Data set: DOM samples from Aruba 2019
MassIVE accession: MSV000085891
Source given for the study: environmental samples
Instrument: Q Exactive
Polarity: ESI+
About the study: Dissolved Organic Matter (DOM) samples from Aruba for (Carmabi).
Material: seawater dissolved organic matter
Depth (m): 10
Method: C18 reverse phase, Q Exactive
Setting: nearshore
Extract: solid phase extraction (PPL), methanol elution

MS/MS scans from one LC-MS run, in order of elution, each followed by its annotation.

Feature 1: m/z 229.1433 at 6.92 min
147.1167  1000 C11H15+,
229.1431  939 precursor,
165.1273  498 C11H17O+,
81.0705  256 C6H9+,
175.1117  208 C12H15O+,
157.1012  197 C12H13+,
105.0702  196 C8H9+,
123.1169  190 C9H15+,
119.0857  184 C9H11+,
121.1014  163 C9H13+,
91.0547  122 C7H7+,
211.1322  106,
193.1223  104 C12H17O2+,
107.0859  86 C8H11+,
95.0861  76 C7H11+,
133.1012  70 C10H13+,
93.0704  69 C7H9+,
97.0653  57 C6H9O+,
79.0549  56 C6H7+,
111.0444  53,
109.0649  52 C7H9O+,
109.1015  50 C8H13+
Interpretation: [M+H]+ of C12H20O4. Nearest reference: FA 12:2;O2; the fit is partial. Belongs to fatty acid.

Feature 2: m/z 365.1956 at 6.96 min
365.1941  1000 precursor,
347.1850  288 C20H27O5+,
329.1749  228 C20H25O4+,
301.1799  223 C19H25O3+,
107.0858  170 C8H11+,
133.1014  162 C10H13+,
95.0492  150 C6H7O+,
119.0859  148 C9H11+,
283.1687  146 C19H23O2+,
123.0809  141 C8H11O+,
109.1013  138 C8H13+,
171.1167  133 C13H15+,
95.0861  129 C7H11+,
311.1640  128 C20H23O3+,
105.0704  127 C8H9+,
135.0801  121 C9H11O+,
151.0754  120 C9H11O2+,
145.1011  118 C11H13+,
161.0959  118 C11H13O+,
159.1169  113 C12H15+,
109.0651  112 C7H9O+,
149.0962  111 C10H13O+
Interpretation: C20H29O6+; most likely C20H28O6 as [M+H]+. No structure assigned. Confidence 0.84.

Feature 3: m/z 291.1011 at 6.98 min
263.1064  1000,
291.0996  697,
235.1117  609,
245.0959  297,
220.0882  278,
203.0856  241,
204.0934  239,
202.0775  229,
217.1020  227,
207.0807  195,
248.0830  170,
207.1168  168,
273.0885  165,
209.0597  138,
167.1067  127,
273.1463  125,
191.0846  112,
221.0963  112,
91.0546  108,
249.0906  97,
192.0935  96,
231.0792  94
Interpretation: Unknown.
